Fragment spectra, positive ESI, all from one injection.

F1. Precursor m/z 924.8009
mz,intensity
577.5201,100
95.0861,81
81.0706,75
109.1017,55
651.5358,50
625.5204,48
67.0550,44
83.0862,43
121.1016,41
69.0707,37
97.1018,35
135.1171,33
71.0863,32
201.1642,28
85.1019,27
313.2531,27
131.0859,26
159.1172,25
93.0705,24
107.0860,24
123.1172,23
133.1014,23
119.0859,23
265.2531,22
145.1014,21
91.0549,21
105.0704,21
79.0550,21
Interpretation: Ion formula probably C59H106NO6+. RT = 20.2 min CE 27.5.
Fragment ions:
- 651.5358 = C43H71O4+
- 625.5204 = C41H69O4+
- 577.5201 = C37H69O4+
- 313.2531 = C22H33O+
- 265.2531 = C18H33O+
- 201.1642 = C15H21+
- 159.1172 = C12H15+
- 145.1014 = C11H13+
- 135.1171 = C10H15+
- 133.1014 = C10H13+
- 131.0859 = C10H11+
- 123.1172 = C9H15+
- 121.1016 = C9H13+
- 119.0859 = C9H11+
- 109.1017 = C8H13+
- 107.0860 = C8H11+
- 105.0704 = C8H9+
- 97.1018 = C7H13+
- 95.0861 = C7H11+
- 93.0705 = C7H9+
- 91.0549 = C7H7+
- 85.1019 = C6H13+
- 83.0862 = C6H11+
- 81.0706 = C6H9+
- 79.0550 = C6H7+
- 71.0863 = C5H11+
- 69.0707 = C5H9+
- 67.0550 = C5H7+

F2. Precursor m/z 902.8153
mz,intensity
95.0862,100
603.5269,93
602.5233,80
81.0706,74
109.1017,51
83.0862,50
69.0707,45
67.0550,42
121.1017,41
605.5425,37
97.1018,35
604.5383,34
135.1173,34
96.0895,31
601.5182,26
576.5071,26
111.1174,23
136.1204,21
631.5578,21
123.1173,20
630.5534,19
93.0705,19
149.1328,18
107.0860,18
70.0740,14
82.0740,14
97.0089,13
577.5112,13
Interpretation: The ion is C57H108NO6+. Class: Glycerolipids. (p = 1.00). RT = 20.2 min CE 27.5.
Fragment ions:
- 631.5578 = C40H73NO4+•
- 605.5425 = C38H71NO4+•
- 603.5269 = C38H69NO4+•
- 149.1328 = C11H17+
- 135.1173 = C10H15+
- 123.1173 = C9H15+
- 121.1017 = C9H13+
- 111.1174 = C8H15+
- 109.1017 = C8H13+
- 107.0860 = C8H11+
- 97.1018 = C7H13+
- 95.0862 = C7H11+
- 93.0705 = C7H9+
- 83.0862 = C6H11+
- 81.0706 = C6H9+
- 69.0707 = C5H9+
- 67.0550 = C5H7+

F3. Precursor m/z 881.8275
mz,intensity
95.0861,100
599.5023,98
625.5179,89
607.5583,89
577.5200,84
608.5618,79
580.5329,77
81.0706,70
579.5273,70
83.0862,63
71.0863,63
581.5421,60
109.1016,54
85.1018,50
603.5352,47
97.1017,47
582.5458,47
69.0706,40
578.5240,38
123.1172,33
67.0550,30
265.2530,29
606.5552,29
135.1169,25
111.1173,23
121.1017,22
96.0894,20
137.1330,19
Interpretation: The ion is C54H109N2O6+. This ion alone may not settle the call. (p = 0.96). RT = 22.6 min CE 27.5.
Fragment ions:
- 608.5618 = C38H74NO4+
- 603.5352 = C34H71N2O6+
- 599.5023 = C34H67N2O6+
- 582.5458 = C36H72NO4+
- 580.5329 = C36H70NO4+
- 265.2530 = C18H33O+
- 137.1330 = C10H17+
- 135.1169 = C10H15+
- 123.1172 = C9H15+
- 121.1017 = C9H13+
- 111.1173 = C8H15+
- 109.1016 = C8H13+
- 97.1017 = C7H13+
- 95.0861 = C7H11+
- 85.1018 = C6H13+
- 83.0862 = C6H11+
- 81.0706 = C6H9+
- 71.0863 = C5H11+
- 69.0706 = C5H9+
- 67.0550 = C5H7+

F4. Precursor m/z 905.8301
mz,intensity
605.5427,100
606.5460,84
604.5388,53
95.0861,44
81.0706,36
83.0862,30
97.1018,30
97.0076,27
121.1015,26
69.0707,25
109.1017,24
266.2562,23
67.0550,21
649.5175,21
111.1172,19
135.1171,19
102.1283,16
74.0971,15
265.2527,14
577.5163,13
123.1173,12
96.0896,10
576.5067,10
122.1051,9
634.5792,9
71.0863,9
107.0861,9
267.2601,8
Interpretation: The ion is C56H109N2O6+. This ion alone may not settle the call. (p = 0.97). RT = 21.2 min CE 27.5.
Fragment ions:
- 634.5792 = C40H76NO4+
- 606.5460 = C38H72NO4+
- 605.5427 = C38H71NO4+•
- 577.5163 = C32H69N2O6+
- 265.2527 = C18H33O+
- 135.1171 = C10H15+
- 123.1173 = C9H15+
- 121.1015 = C9H13+
- 111.1172 = C8H15+
- 109.1017 = C8H13+
- 107.0861 = C8H11+
- 102.1283 = C6H16N+
- 97.1018 = C7H13+
- 95.0861 = C7H11+
- 83.0862 = C6H11+
- 81.0706 = C6H9+
- 74.0971 = C4H12N+
- 71.0863 = C5H11+
- 69.0707 = C5H9+
- 67.0550 = C5H7+

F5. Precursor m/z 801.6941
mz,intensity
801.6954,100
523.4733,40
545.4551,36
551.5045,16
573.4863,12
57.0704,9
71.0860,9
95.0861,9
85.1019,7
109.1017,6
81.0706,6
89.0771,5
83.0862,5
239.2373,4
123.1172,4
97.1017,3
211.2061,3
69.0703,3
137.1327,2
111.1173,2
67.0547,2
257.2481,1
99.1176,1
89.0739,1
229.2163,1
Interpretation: C49H94NaO6+; most likely C49H94O6 as [M+Na]+. No structure assigned. Class: Glycerolipids. (p = 0.94). RT = 20.8 min CE 27.5.
Fragment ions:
- 801.6954 = C49H94NaO6+ precursor
- 573.4863 = C35H66NaO4+
- 545.4551 = C33H62NaO4+
- 239.2373 = C16H31O+
- 211.2061 = C14H27O+
- 137.1327 = C10H17+
- 123.1172 = C9H15+
- 111.1173 = C8H15+
- 109.1017 = C8H13+
- 97.1017 = C7H13+
- 95.0861 = C7H11+
- 85.1019 = C6H13+
- 83.0862 = C6H11+
- 81.0706 = C6H9+
- 71.0860 = C5H11+
- 69.0703 = C5H9+
- 67.0547 = C5H7+
- 57.0704 = C4H9+

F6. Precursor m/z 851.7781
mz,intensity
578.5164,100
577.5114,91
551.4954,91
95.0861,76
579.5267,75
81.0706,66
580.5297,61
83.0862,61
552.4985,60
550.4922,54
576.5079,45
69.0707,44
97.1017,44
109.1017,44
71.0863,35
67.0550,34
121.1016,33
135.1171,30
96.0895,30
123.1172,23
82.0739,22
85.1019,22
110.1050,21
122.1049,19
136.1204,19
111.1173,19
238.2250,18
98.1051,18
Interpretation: The ion is C52H103N2O6+. This ion alone may not settle the call. (p = 0.92). RT = 20.3 min CE 27.5.
Fragment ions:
- 578.5164 = C36H68NO4+
- 135.1171 = C10H15+
- 123.1172 = C9H15+
- 121.1016 = C9H13+
- 111.1173 = C8H15+
- 109.1017 = C8H13+
- 97.1017 = C7H13+
- 95.0861 = C7H11+
- 85.1019 = C6H13+
- 83.0862 = C6H11+
- 81.0706 = C6H9+
- 71.0863 = C5H11+
- 69.0707 = C5H9+
- 67.0550 = C5H7+

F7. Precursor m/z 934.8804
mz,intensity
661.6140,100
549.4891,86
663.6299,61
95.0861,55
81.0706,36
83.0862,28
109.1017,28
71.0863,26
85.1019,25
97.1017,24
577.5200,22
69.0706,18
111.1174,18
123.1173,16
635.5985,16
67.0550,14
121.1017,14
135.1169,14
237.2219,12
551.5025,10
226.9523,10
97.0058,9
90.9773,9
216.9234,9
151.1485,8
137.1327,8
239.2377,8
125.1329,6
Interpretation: Lipid: TG 56:1 (C59H112O6, [M+NH4]+). RT = 24.4 min CE 27.5.
Fragment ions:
- 663.6299 = C43H83O4+
- 661.6140 = C43H81O4+
- 635.5985 = C41H79O4+
- 577.5200 = C37H69O4+
- 549.4891 = C35H65O4+
- 239.2377 = C16H31O+
- 237.2219 = C16H29O+
- 151.1485 = C11H19+
- 137.1327 = C10H17+
- 135.1169 = C10H15+
- 125.1329 = C9H17+
- 123.1173 = C9H15+
- 121.1017 = C9H13+
- 111.1174 = C8H15+
- 109.1017 = C8H13+
- 97.1017 = C7H13+
- 95.0861 = C7H11+
- 85.1019 = C6H13+
- 83.0862 = C6H11+
- 81.0706 = C6H9+
- 71.0863 = C5H11+
- 69.0706 = C5H9+
- 67.0550 = C5H7+

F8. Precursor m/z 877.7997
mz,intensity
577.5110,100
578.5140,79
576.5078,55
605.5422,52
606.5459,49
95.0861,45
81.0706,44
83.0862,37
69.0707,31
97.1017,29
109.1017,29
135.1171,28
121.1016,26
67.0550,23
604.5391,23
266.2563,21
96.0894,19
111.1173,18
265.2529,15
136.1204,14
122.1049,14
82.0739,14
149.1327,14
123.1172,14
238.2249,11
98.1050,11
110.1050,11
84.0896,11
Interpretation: The ion is C54H105N2O6+. This ion alone may not settle the call. (p = 0.94). RT = 20.2 min CE 27.5.
Fragment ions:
- 606.5459 = C38H72NO4+
- 605.5422 = C38H71NO4+•
- 577.5110 = C36H67NO4+•
- 265.2529 = C18H33O+
- 149.1327 = C11H17+
- 135.1171 = C10H15+
- 123.1172 = C9H15+
- 121.1016 = C9H13+
- 111.1173 = C8H15+
- 109.1017 = C8H13+
- 97.1017 = C7H13+
- 95.0861 = C7H11+
- 83.0862 = C6H11+
- 81.0706 = C6H9+
- 69.0707 = C5H9+
- 67.0550 = C5H7+

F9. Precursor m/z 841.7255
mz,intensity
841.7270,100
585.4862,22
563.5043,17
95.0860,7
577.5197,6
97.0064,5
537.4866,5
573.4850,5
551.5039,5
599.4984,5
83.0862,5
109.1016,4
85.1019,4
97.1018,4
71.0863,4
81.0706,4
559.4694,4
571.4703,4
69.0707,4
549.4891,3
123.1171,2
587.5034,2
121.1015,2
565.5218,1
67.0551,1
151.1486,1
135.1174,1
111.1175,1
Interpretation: C52H98NaO6+; most likely C52H98O6 as [M+Na]+. No structure assigned. Class: Glycerolipids. (p = 0.91). RT = 21.0 min CE 27.5.
Fragment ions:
- 841.7270 = C52H98NaO6+ precursor
- 585.4862 = C36H66NaO4+
- 571.4703 = C35H64NaO4+
- 565.5218 = C36H69O4+
- 537.4866 = C32H66NaO4+
- 151.1486 = C11H19+
- 135.1174 = C10H15+
- 123.1171 = C9H15+
- 121.1015 = C9H13+
- 111.1175 = C8H15+
- 109.1016 = C8H13+
- 97.1018 = C7H13+
- 95.0860 = C7H11+
- 85.1019 = C6H13+
- 83.0862 = C6H11+
- 81.0706 = C6H9+
- 71.0863 = C5H11+
- 69.0707 = C5H9+
- 67.0551 = C5H7+

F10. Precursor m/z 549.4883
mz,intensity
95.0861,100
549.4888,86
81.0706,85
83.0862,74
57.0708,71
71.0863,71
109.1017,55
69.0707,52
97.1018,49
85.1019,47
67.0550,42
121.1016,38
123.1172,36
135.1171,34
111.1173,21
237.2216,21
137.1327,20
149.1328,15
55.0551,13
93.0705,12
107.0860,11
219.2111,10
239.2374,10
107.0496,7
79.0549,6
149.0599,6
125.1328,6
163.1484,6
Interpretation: The ion is C35H65O4+. Class: Glycerolipids. (p = 1.00). RT = 19.3 min CE 27.5.
Fragment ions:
- 549.4888 = C35H65O4+ precursor
- 239.2374 = C16H31O+
- 237.2216 = C16H29O+
- 219.2111 = C16H27+
- 163.1484 = C12H19+
- 149.1328 = C11H17+
- 149.0599 = C9H9O2+
- 137.1327 = C10H17+
- 135.1171 = C10H15+
- 125.1328 = C9H17+
- 123.1172 = C9H15+
- 121.1016 = C9H13+
- 111.1173 = C8H15+
- 109.1017 = C8H13+
- 107.0860 = C8H11+
- 107.0496 = C7H7O+
- 97.1018 = C7H13+
- 95.0861 = C7H11+
- 93.0705 = C7H9+
- 85.1019 = C6H13+
- 83.0862 = C6H11+
- 81.0706 = C6H9+
- 79.0549 = C6H7+
- 71.0863 = C5H11+
- 69.0707 = C5H9+
- 67.0550 = C5H7+
- 57.0708 = C4H9+
- 55.0551 = C4H7+

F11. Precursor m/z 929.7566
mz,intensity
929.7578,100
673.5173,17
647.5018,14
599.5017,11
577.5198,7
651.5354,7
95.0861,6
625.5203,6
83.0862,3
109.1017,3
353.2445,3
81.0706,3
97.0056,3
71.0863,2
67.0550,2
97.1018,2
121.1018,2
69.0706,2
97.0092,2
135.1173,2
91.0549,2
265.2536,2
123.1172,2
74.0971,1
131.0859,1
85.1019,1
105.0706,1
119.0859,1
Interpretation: Ion formula probably C59H102NaO6+. RT = 20.0 min CE 27.5.
Fragment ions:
- 929.7578 = C59H102NaO6+ precursor
- 673.5173 = C43H70NaO4+
- 647.5018 = C41H68NaO4+
- 599.5017 = C37H68NaO4+
- 265.2536 = C18H33O+
- 135.1173 = C10H15+
- 131.0859 = C10H11+
- 123.1172 = C9H15+
- 121.1018 = C9H13+
- 119.0859 = C9H11+
- 109.1017 = C8H13+
- 105.0706 = C8H9+
- 97.1018 = C7H13+
- 95.0861 = C7H11+
- 91.0549 = C7H7+
- 85.1019 = C6H13+
- 83.0862 = C6H11+
- 81.0706 = C6H9+
- 71.0863 = C5H11+
- 69.0706 = C5H9+
- 67.0550 = C5H7+

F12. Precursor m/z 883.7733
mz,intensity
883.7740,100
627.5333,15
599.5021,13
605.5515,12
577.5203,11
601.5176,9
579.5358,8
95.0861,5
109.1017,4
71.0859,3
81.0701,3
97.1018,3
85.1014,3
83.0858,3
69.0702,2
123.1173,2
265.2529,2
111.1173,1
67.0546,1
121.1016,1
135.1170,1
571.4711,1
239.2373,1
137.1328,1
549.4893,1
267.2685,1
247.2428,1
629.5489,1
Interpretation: C55H104NaO6+; most likely C55H104O6 as [M+Na]+. No structure assigned. Class: Glycerolipids. (p = 0.96). RT = 22.6 min CE 27.5.
Fragment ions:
- 883.7740 = C55H104NaO6+ precursor
- 629.5489 = C39H74NaO4+
- 627.5333 = C39H72NaO4+
- 601.5176 = C37H70NaO4+
- 599.5021 = C37H68NaO4+
- 571.4711 = C35H64NaO4+
- 267.2685 = C18H35O+
- 265.2529 = C18H33O+
- 247.2428 = C18H31+
- 239.2373 = C16H31O+
- 137.1328 = C10H17+
- 135.1170 = C10H15+
- 123.1173 = C9H15+
- 121.1016 = C9H13+
- 111.1173 = C8H15+
- 109.1017 = C8H13+
- 97.1018 = C7H13+
- 95.0861 = C7H11+
- 85.1014 = C6H13+
- 83.0858 = C6H11+
- 81.0701 = C6H9+
- 71.0859 = C5H11+
- 69.0702 = C5H9+
- 67.0546 = C5H7+

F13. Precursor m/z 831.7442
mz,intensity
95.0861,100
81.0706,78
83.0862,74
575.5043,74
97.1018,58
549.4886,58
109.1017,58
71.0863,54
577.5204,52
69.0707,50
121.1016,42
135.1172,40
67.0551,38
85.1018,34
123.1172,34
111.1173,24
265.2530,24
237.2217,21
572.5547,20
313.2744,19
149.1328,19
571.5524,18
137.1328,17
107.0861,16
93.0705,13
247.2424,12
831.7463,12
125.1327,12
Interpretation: Ion formula probably C53H99O6+. RT = 20.3 min CE 27.5.
Fragment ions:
- 831.7463 = C53H99O6+ precursor
- 577.5204 = C37H69O4+
- 575.5043 = C37H67O4+
- 572.5547 = C39H72O2+•
- 549.4886 = C35H65O4+
- 313.2744 = C19H37O3+
- 265.2530 = C18H33O+
- 247.2424 = C18H31+
- 237.2217 = C16H29O+
- 149.1328 = C11H17+
- 137.1328 = C10H17+
- 135.1172 = C10H15+
- 125.1327 = C9H17+
- 123.1172 = C9H15+
- 121.1016 = C9H13+
- 111.1173 = C8H15+
- 109.1017 = C8H13+
- 107.0861 = C8H11+
- 97.1018 = C7H13+
- 95.0861 = C7H11+
- 93.0705 = C7H9+
- 85.1018 = C6H13+
- 83.0862 = C6H11+
- 81.0706 = C6H9+
- 71.0863 = C5H11+
- 69.0707 = C5H9+
- 67.0551 = C5H7+

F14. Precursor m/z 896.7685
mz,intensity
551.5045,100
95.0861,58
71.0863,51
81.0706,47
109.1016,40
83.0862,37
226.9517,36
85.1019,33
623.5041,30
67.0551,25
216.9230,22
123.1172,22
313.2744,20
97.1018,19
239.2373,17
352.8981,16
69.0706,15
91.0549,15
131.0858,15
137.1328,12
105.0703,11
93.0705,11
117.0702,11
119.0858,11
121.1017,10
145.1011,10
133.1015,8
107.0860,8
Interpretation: C57H102NO6+; most likely C57H98O6 as [M+NH4]+. No structure assigned. Class: Glycerolipids. (p = 0.97). RT = 19.9 min CE 27.5.
Fragment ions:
- 623.5041 = C41H67O4+
- 551.5045 = C35H67O4+
- 313.2744 = C19H37O3+
- 239.2373 = C16H31O+
- 145.1011 = C11H13+
- 137.1328 = C10H17+
- 133.1015 = C10H13+
- 131.0858 = C10H11+
- 123.1172 = C9H15+
- 121.1017 = C9H13+
- 119.0858 = C9H11+
- 117.0702 = C9H9+
- 109.1016 = C8H13+
- 107.0860 = C8H11+
- 105.0703 = C8H9+
- 97.1018 = C7H13+
- 95.0861 = C7H11+
- 93.0705 = C7H9+
- 91.0549 = C7H7+
- 85.1019 = C6H13+
- 83.0862 = C6H11+
- 81.0706 = C6H9+
- 71.0863 = C5H11+
- 69.0706 = C5H9+
- 67.0551 = C5H7+

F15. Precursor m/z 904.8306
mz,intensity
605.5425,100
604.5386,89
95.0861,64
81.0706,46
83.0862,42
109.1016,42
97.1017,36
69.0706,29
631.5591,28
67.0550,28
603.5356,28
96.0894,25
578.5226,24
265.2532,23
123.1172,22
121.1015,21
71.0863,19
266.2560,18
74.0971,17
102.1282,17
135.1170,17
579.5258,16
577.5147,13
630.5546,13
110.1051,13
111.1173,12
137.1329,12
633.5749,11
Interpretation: The ion is C57H110NO6+. (p = 1.00). RT = 21.5 min CE 27.5.
Fragment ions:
- 605.5425 = C38H71NO4+•
- 603.5356 = C39H71O4+
- 265.2532 = C18H33O+
- 137.1329 = C10H17+
- 135.1170 = C10H15+
- 123.1172 = C9H15+
- 121.1015 = C9H13+
- 111.1173 = C8H15+
- 109.1016 = C8H13+
- 97.1017 = C7H13+
- 95.0861 = C7H11+
- 83.0862 = C6H11+
- 81.0706 = C6H9+
- 71.0863 = C5H11+
- 69.0706 = C5H9+
- 67.0550 = C5H7+

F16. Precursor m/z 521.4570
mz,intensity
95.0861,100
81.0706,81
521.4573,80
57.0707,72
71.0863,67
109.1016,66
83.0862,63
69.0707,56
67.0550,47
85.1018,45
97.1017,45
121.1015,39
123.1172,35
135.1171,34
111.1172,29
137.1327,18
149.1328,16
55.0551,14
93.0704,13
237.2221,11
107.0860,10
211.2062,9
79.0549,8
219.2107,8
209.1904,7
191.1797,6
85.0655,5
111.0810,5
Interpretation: The ion is C33H61O4+. Class: Glycerolipids. (p = 0.99). RT = 18.2 min CE 27.5.
Fragment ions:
- 521.4573 = C33H61O4+ precursor
- 237.2221 = C16H29O+
- 219.2107 = C16H27+
- 211.2062 = C14H27O+
- 209.1904 = C14H25O+
- 191.1797 = C14H23+
- 149.1328 = C11H17+
- 137.1327 = C10H17+
- 135.1171 = C10H15+
- 123.1172 = C9H15+
- 121.1015 = C9H13+
- 111.1172 = C8H15+
- 111.0810 = C7H11O+
- 109.1016 = C8H13+
- 107.0860 = C8H11+
- 97.1017 = C7H13+
- 95.0861 = C7H11+
- 93.0704 = C7H9+
- 85.1018 = C6H13+
- 85.0655 = C5H9O+
- 83.0862 = C6H11+
- 81.0706 = C6H9+
- 79.0549 = C6H7+
- 71.0863 = C5H11+
- 69.0707 = C5H9+
- 67.0550 = C5H7+
- 57.0707 = C4H9+
- 55.0551 = C4H7+

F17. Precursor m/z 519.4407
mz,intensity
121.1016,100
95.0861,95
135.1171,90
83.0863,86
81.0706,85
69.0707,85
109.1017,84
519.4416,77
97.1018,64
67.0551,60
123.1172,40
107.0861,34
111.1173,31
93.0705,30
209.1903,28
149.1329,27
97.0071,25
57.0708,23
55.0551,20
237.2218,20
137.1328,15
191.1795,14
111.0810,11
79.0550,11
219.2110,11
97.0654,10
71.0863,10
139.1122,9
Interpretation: C33H59O4+; most likely C33H60O5 as [M+H-H2O]+. No structure assigned. (p = 0.93). RT = 18.3 min CE 27.5.
Fragment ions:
- 519.4416 = C33H59O4+ precursor
- 237.2218 = C16H29O+
- 219.2110 = C16H27+
- 209.1903 = C14H25O+
- 191.1795 = C14H23+
- 149.1329 = C11H17+
- 139.1122 = C9H15O+
- 137.1328 = C10H17+
- 135.1171 = C10H15+
- 123.1172 = C9H15+
- 121.1016 = C9H13+
- 111.1173 = C8H15+
- 111.0810 = C7H11O+
- 109.1017 = C8H13+
- 107.0861 = C8H11+
- 97.1018 = C7H13+
- 97.0654 = C6H9O+
- 95.0861 = C7H11+
- 93.0705 = C7H9+
- 83.0863 = C6H11+
- 81.0706 = C6H9+
- 79.0550 = C6H7+
- 71.0863 = C5H11+
- 69.0707 = C5H9+
- 67.0551 = C5H7+
- 57.0708 = C4H9+
- 55.0551 = C4H7+

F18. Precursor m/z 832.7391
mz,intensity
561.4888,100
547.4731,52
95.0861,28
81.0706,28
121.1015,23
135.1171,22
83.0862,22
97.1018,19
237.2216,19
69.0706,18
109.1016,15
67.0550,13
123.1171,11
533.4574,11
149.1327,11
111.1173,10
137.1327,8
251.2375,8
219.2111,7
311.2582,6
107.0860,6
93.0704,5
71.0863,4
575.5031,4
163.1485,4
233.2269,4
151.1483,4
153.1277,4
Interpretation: Lipid: TG 49:3 (C52H94O6, [M+NH4]+). RT = 18.6 min CE 27.5.
Fragment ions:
- 561.4888 = C36H65O4+
- 547.4731 = C35H63O4+
- 533.4574 = C34H61O4+
- 311.2582 = C19H35O3+
- 251.2375 = C17H31O+
- 237.2216 = C16H29O+
- 219.2111 = C16H27+
- 163.1485 = C12H19+
- 149.1327 = C11H17+
- 137.1327 = C10H17+
- 135.1171 = C10H15+
- 123.1171 = C9H15+
- 121.1015 = C9H13+
- 111.1173 = C8H15+
- 109.1016 = C8H13+
- 107.0860 = C8H11+
- 97.1018 = C7H13+
- 95.0861 = C7H11+
- 93.0704 = C7H9+
- 83.0862 = C6H11+
- 81.0706 = C6H9+
- 71.0863 = C5H11+
- 69.0706 = C5H9+
- 67.0550 = C5H7+

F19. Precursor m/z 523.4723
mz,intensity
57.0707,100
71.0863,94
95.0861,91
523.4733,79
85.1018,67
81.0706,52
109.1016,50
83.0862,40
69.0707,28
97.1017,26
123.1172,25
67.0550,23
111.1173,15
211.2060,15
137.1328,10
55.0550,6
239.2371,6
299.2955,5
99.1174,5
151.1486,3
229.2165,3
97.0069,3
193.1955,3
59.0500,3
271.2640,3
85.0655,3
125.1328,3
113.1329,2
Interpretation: The ion is C33H63O4+. Class: Glycerolipids. (p = 1.00). RT = 20.7 min CE 27.5.
Fragment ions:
- 523.4733 = C33H63O4+ precursor
- 299.2955 = C19H39O2+
- 239.2371 = C16H31O+
- 211.2060 = C14H27O+
- 137.1328 = C10H17+
- 123.1172 = C9H15+
- 111.1173 = C8H15+
- 109.1016 = C8H13+
- 99.1174 = C7H15+
- 97.1017 = C7H13+
- 95.0861 = C7H11+
- 85.1018 = C6H13+
- 83.0862 = C6H11+
- 81.0706 = C6H9+
- 71.0863 = C5H11+
- 69.0707 = C5H9+
- 67.0550 = C5H7+
- 57.0707 = C4H9+
- 55.0550 = C4H7+

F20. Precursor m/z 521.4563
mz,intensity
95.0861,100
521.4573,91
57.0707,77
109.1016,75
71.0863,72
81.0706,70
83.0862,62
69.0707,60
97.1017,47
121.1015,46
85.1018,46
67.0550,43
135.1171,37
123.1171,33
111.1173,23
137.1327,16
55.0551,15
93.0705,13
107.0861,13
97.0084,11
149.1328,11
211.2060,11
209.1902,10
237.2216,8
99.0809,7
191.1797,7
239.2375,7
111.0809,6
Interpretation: The ion is C33H61O4+. Class: Glycerolipids. (p = 0.99). RT = 19.5 min CE 27.5.
Fragment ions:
- 521.4573 = C33H61O4+ precursor
- 239.2375 = C16H31O+
- 237.2216 = C16H29O+
- 211.2060 = C14H27O+
- 209.1902 = C14H25O+
- 191.1797 = C14H23+
- 149.1328 = C11H17+
- 137.1327 = C10H17+
- 135.1171 = C10H15+
- 123.1171 = C9H15+
- 121.1015 = C9H13+
- 111.1173 = C8H15+
- 111.0809 = C7H11O+
- 109.1016 = C8H13+
- 107.0861 = C8H11+
- 99.0809 = C6H11O+
- 97.1017 = C7H13+
- 95.0861 = C7H11+
- 93.0705 = C7H9+
- 85.1018 = C6H13+
- 83.0862 = C6H11+
- 81.0706 = C6H9+
- 71.0863 = C5H11+
- 69.0707 = C5H9+
- 67.0550 = C5H7+
- 57.0707 = C4H9+
- 55.0551 = C4H7+

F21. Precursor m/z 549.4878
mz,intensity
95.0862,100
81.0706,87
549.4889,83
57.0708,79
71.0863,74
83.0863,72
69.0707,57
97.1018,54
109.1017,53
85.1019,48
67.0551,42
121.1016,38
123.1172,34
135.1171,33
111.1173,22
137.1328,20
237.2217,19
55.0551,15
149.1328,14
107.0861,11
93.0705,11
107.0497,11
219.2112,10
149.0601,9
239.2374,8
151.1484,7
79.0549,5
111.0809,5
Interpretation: The ion is C35H65O4+. Class: Glycerolipids. (p = 1.00). RT = 20.5 min CE 27.5.
Fragment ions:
- 549.4889 = C35H65O4+ precursor
- 239.2374 = C16H31O+
- 237.2217 = C16H29O+
- 219.2112 = C16H27+
- 151.1484 = C11H19+
- 149.1328 = C11H17+
- 149.0601 = C9H9O2+
- 137.1328 = C10H17+
- 135.1171 = C10H15+
- 123.1172 = C9H15+
- 121.1016 = C9H13+
- 111.1173 = C8H15+
- 111.0809 = C7H11O+
- 109.1017 = C8H13+
- 107.0861 = C8H11+
- 107.0497 = C7H7O+
- 97.1018 = C7H13+
- 95.0862 = C7H11+
- 93.0705 = C7H9+
- 85.1019 = C6H13+
- 83.0863 = C6H11+
- 81.0706 = C6H9+
- 79.0549 = C6H7+
- 71.0863 = C5H11+
- 69.0707 = C5H9+
- 67.0551 = C5H7+
- 57.0708 = C4H9+
- 55.0551 = C4H7+

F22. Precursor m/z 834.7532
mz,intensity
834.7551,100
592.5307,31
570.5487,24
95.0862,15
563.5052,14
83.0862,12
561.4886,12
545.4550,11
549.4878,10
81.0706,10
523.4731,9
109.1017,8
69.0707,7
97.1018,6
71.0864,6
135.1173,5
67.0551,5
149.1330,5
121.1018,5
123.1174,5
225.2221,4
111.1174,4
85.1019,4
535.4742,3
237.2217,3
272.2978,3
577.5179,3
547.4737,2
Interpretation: The ion is C52H100NO6+. (p = 0.97). RT = 20.5 min CE 27.5.
Fragment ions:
- 834.7551 = C52H100NO6+ precursor
- 592.5307 = C37H70NO4+
- 570.5487 = C35H72NO4+
- 563.5052 = C36H67O4+
- 561.4886 = C36H65O4+
- 549.4878 = C35H65O4+
- 547.4737 = C35H63O4+
- 535.4742 = C34H63O4+
- 523.4731 = C33H63O4+
- 237.2217 = C16H29O+
- 225.2221 = C15H29O+
- 149.1330 = C11H17+
- 135.1173 = C10H15+
- 123.1174 = C9H15+
- 121.1018 = C9H13+
- 111.1174 = C8H15+
- 109.1017 = C8H13+
- 97.1018 = C7H13+
- 95.0862 = C7H11+
- 85.1019 = C6H13+
- 83.0862 = C6H11+
- 81.0706 = C6H9+
- 71.0864 = C5H11+
- 69.0707 = C5H9+
- 67.0551 = C5H7+

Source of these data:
Sample origin: Homo sapiens
Instrument: Thermo Q Exactive Orbitrap
Sample metadata: strain: TERT-hWA; method: hexane phase; reversed phase C18; positive mode; material: Adipocyte spheroids; extract: hexane phase; treatment: adipogenic differentiation cocktail; time: day 19
Data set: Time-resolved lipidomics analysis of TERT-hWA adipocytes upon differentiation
